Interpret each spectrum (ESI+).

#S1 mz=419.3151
- > 20 %: 43.0554 [C3H7+] 57.0706 [C4H9+] 71.0866 [C5H11+] 85.1022 [C6H13+] 149.0232 [C8H5O3+]
- ≤ 20 %: 69.0652 419.3136 [precursor]
Annotation: Neutral formula C26H42O4 ([M+H]+); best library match Bis(3,5,5-trimethylhexyl) phthalate, SMILES CC(CCOC(=O)c1ccccc1C(=O)OCCC(C)CC(C)(C)C)CC(C)(C)C. The spectrum does not separate it from Maxacalcitol (C=C1C(=CC=C2CCCC3(C)C2CCC3C(C)OCCC(C)(C)O)CC(O)CC1O). Elutes at 6.5 min.

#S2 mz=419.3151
- > 20 %: 57.0706 [C4H9+] 71.0855 [C5H11+] 85.1014 [C6H13+] 149.0236 [C8H5O3+]
- ≤ 20 %: 43.0552 [C3H7+] 148.9968 151.0310 359.1414
Annotation: C26H42O4, seen as [M+H]+. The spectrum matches Bis(3,5,5-trimethylhexyl) phthalate, CC(CCOC(=O)c1ccccc1C(=O)OCCC(C)CC(C)(C)C)CC(C)(C)C (MSI level 2). A positional isomer or stereoisomer could give the same spectrum. Elutes at 6.5 min.

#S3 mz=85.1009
- > 20 %: 41.0393 [C3H5+ (loss of C3H8)] 43.0186 43.0554
- ≤ 20 %: 53.0387
Annotation: The ion is C6H13+. Possibly formed in the source. Estimated probability 0.96. Elutes at 6.7 min.

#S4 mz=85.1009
- > 20 %: 41.0397 [C3H5+ (loss of C3H8)] 43.0548 [C3H7+ (loss of C3H6)]
- ≤ 20 %: 41.0669 42.0342
Annotation: The ion is C6H13+. Estimated probability 0.92. Elutes at 6.7 min.
Ranked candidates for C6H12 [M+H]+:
  4-Methyl-1-pentene, C=CCC(C)C 0.15
  other 0.85

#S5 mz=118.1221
- > 20 %: 44.0506 [C2H6N+ (loss of C4H10O)] 45.0344 [C2H5O+ (loss of C4H11N)] 58.0657 [C3H8N+ (loss of C3H8O)] 59.0742 72.0814 [C4H10N+ (loss of C2H6O)] 100.1106 118.1219 [precursor]
- ≤ 20 %: 74.0981 86.0966 100.0765
Annotation: C6H15NO, [M+H]+: N,N-Diethylethanolamine or an isomer (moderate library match). CCN(CC)CCO. Elutes at 6.7 min.

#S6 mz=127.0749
- > 20 %: 81.0704 [C6H9+ (loss of CH2O2)]
- ≤ 20 %: 41.0387 [C3H5+ (loss of C4H6O2)] 43.0185 [C2H3O+ (loss of C5H8O)] 43.0547 [C3H7+ (loss of C4H4O2)] 57.0703 [C4H9+ (loss of C3H2O2)] 79.0548 [C6H7+ (loss of CH4O2)]
Annotation: The ion is C7H11O2+. Estimated probability 1.00. Elutes at 6.7 min.

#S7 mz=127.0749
- > 20 %: 79.0538 [C6H7+ (loss of CH4O2)] 81.0703 [C6H9+ (loss of CH2O2)]
- ≤ 20 %: 41.0391 [C3H5+ (loss of C4H6O2)] 43.0556 53.0392 [C4H5+ (loss of C3H6O2)] 57.0706 [C4H9+ (loss of C3H2O2)] 67.0557
Annotation: The ion is C7H11O2+. Estimated probability 1.00. Elutes at 6.8 min.

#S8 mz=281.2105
- > 20 %: 43.0550 [C3H7+] 57.0704 [C4H9+] 71.0860 [C5H11+] 81.0707 [C6H9+] 85.1015 [C6H13+ (loss of C11H16O3)] 109.0652 [C7H9O+ (loss of C10H20O2)]
- ≤ 20 %: 127.0743 155.0703 [C8H11O3+ (loss of C9H18)]
Annotation: The ion is C17H29O3+. Estimated probability 0.99. Elutes at 6.8 min.

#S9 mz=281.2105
- > 20 %: 43.0549 [C3H7+] 57.0704 [C4H9+] 71.0859 [C5H11+] 81.0702 [C6H9+] 85.1015 [C6H13+ (loss of C11H16O3)]
- ≤ 20 %: 109.0645 [C7H9O+ (loss of C10H20O2)] 127.0757 [C7H11O2+ (loss of C10H18O)] 155.0700 [C8H11O3+ (loss of C9H18)]
Annotation: The ion is C17H29O3+. Estimated probability 0.99. Elutes at 6.9 min.

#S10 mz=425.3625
- > 20 %: 57.0711 71.0867 [C5H11+ (*CCC(C)C)] 85.1022 [C6H13+ (*CCCC(C)C)] 155.0714 [C8H11O3+]
- ≤ 20 %: 43.0554 81.0707 [C6H9+] 109.0658 [C7H9O+] 127.0762 [C7H11O2+] 127.1487 [C9H19+ (*CCCCCCC(C)C)]
Annotation: DINCH, C26H48O4, [M+H]+, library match (level 2). SMILES CC(C)CCCCCCOC(=O)C1CCCCC1C(=O)OCCCCCCC(C)C No standard was run, so an isomer is possible. Elutes at 6.9 min.

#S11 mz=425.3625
- > 20 %: 57.0709 [C4H9+ (*CC(C)C)] 71.0864 [C5H11+ (*CCC(C)C)] 85.1019 [C6H13+ (*CCCC(C)C)] 155.0709 [C8H11O3+]
- ≤ 20 %: 43.0551 81.0706 [C6H9+] 109.0653 [C7H9O+] 127.0759 [C7H11O2+]
Annotation: Neutral formula C26H48O4 ([M+H]+); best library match DINCH, SMILES CC(C)CCCCCCOC(=O)C1CCCCC1C(=O)OCCCCCCC(C)C. Stereochemistry is not determined. Elutes at 6.9 min.

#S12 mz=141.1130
- > 20 %: 42.0346 [C2H4N+ (loss of C4H9N3)] 44.0496 [C2H6N+ (loss of C4H7N3)] 58.0651 [C3H8N+ (loss of C3H5N3)] 71.0613 [C3H7N2+ (loss of C3H6N2)] 85.0762 [C4H9N2+ (loss of C2H4N2)] 112.0876 [C5H10N3+ (loss of CH3N)] 141.1124 [precursor]
- ≤ 20 %: 56.9438 71.0838
Annotation: Level 2: Methenamine | C6H12N4 | [M+H]+ | C1N2CN3CN1CN(C2)C3 No standard was run, so an isomer is possible. Elutes at 7.0 min.

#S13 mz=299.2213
- > 20 %: 43.0545 [C3H7+] 57.0704 [C4H9+] 71.0856 [C5H11+] 81.0704 [C6H9+] 85.1006 [C6H13+] 109.0648 [C7H9O+ (loss of C10H22O3)] 155.0688
- ≤ 20 %: 72.0853 100.0612 127.0751 [C7H11O2+ (loss of C10H20O2)] 142.1568
Annotation: Ion C17H31O4+, likely [M+H]+ of C17H30O4; structure open. Estimated probability 0.98. Elutes at 7.0 min.
Ranked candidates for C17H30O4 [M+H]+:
  2-(7-methyloctoxycarbonyl)cyclohexane-1-carboxylic acid, CC(C)CCCCCCOC(=O)C1CCCCC1C(=O)O (in silico) 0.07
  Mono-isononyl-cyclohexane-1,2-dicarboxylate, CCCCC(C)CCCOC(=O)C1CCCCC1C(=O)O 0.05
  other 0.88

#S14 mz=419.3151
- > 20 %: 57.0704 [C4H9+] 71.0862 [C5H11+] 85.1023 [C6H13+] 149.0224 [C8H5O3+]
- ≤ 20 %: 43.0551 [C3H7+] 59.0603 209.1880 308.2285
Annotation: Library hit: Bis(3,5,5-trimethylhexyl) phthalate; C26H42O4; [M+H]+; CC(CCOC(=O)c1ccccc1C(=O)OCCC(C)CC(C)(C)C)CC(C)(C)C. Ambiguous: Diisononyl phthalate (CC(C)CCCCCCOC(=O)c1ccccc1C(=O)OCCCCCCC(C)C) fits too. Elutes at 7.1 min.

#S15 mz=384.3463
- > 20 %: 45.0329 [C2H5O+] 59.0493 [C3H7O+] 83.0855 [C6H11+] 86.0579 88.0242 97.1008 [C7H13+] 100.0771 128.1006 151.1492 [C11H19+] 170.1505 175.1369 [C12H17N+•] 177.1347 191.1819 198.1797 205.1947 [C15H25+ (loss of C8H21NO3)] 321.2919 338.3440 [C22H44NO+ (loss of CH2O2)]
- ≤ 20 %: 57.0686 72.0809 [C4H10N+] 87.0793 125.1357 139.1098 157.1553 163.1491 [C12H19+] 165.1551 256.2261 [C15H30NO2+ (loss of C8H16O)] 263.1609 267.1437
Annotation: The ion is C23H46NO3+. Estimated probability 0.97. Elutes at 7.2 min.

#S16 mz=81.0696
- > 20 %: 41.0396 [C3H5+ (loss of C3H4)] 53.0394 [C4H5+ (loss of C2H4)] 77.0388 79.0561 81.0704 [precursor]
- ≤ 20 %: 51.0242 54.0353 55.0558 65.0410 66.0495
Annotation: The ion is C6H9+. Possibly formed in the source. Estimated probability 0.94. Elutes at 7.2 min.

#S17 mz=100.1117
- > 20 %: 44.0498 [C2H6N+ (loss of C4H8)] 55.0544 [C4H7+ (loss of C2H7N)] 56.0490 [C3H6N+ (loss of C3H8)] 72.0746
- ≤ 20 %: 44.0131 83.0852 [C6H11+ (loss of NH3)]
Annotation: Ion C6H14N+, likely [M+H]+ of C6H13N; structure open. Estimated probability 0.96. Elutes at 7.2 min.
Ranked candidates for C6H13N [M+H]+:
  CC1CCCCN1 0.06
  Hexamethyleneimine, C1CCCNCC1 0.04
  4-Methylpiperidine, CC1CCNCC1 0.03
  other 0.87

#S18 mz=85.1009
- > 20 %: 41.0389 [C3H5+ (loss of C3H8)] 43.0550 [C3H7+ (loss of C3H6)]
- ≤ 20 %: 41.0598 41.0694
Annotation: The ion is C6H13+. Estimated probability 0.92. Elutes at 7.3 min.

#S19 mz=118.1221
- > 20 %: 44.0500 [C2H6N+ (loss of C4H10O)] 45.0342 [C2H5O+ (loss of C4H11N)] 58.0650 [C3H8N+ (loss of C3H8O)] 59.0733 72.0801 [C4H10N+ (loss of C2H6O)] 74.0961 [C4H12N+ (loss of C2H4O)] 100.1131 [C6H14N+ (loss of H2O)] 118.1189
- ≤ 20 %: 86.0961
Annotation: Level 3: C6H15NO | [M+H]+ | N,N-Diethylethanolamine or isomer | CCN(CC)CCO. Elutes at 7.3 min.

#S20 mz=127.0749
- > 20 %: 43.0544 [C3H7+ (loss of C4H4O2)] 79.0538 [C6H7+ (loss of CH4O2)] 81.0702 [C6H9+ (loss of CH2O2)]
- ≤ 20 %: 41.0391 [C3H5+ (loss of C4H6O2)] 43.0177 [C2H3O+ (loss of C5H8O)] 53.0386 [C4H5+ (loss of C3H6O2)] 55.0534 [C4H7+ (loss of C3H4O2)] 67.0547 [C5H7+ (loss of C2H4O2)]
Annotation: The ion is C7H11O2+. Estimated probability 1.00. Elutes at 7.3 min.

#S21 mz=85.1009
- > 20 %: 41.0388 [C3H5+ (loss of C3H8)] 43.0548 [C3H7+ (loss of C3H6)] 55.0526 57.0709 [C4H9+ (loss of C2H4)]
- ≤ 20 %: 41.0649 42.0336
Annotation: The ion is C6H13+. Estimated probability 0.92. Elutes at 7.4 min.
Ranked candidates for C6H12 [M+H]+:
  4-Methyl-1-pentene, C=CCC(C)C 0.15
  other 0.85

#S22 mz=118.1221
- > 20 %: 44.0501 [C2H6N+ (loss of C4H10O)] 45.0340 [C2H5O+ (loss of C4H11N)] 58.0655 [C3H8N+ (loss of C3H8O)] 59.0730 72.0805 [C4H10N+ (loss of C2H6O)] 100.1120 [C6H14N+ (loss of H2O)]
- ≤ 20 %: 43.0545 46.0664 74.0956 [C4H12N+ (loss of C2H4O)] 118.1237 [precursor]
Annotation: C6H15NO, [M+H]+: N,N-Diethylethanolamine or an isomer (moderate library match). CCN(CC)CCO. Elutes at 7.4 min.

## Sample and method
Organism or sample type: Homo sapiens
Acquired on: 6545 Q-TOF LC/MS
This injection: blank or medium control
Data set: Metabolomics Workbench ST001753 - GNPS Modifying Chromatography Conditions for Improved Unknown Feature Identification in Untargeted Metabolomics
Keywords: GNPS
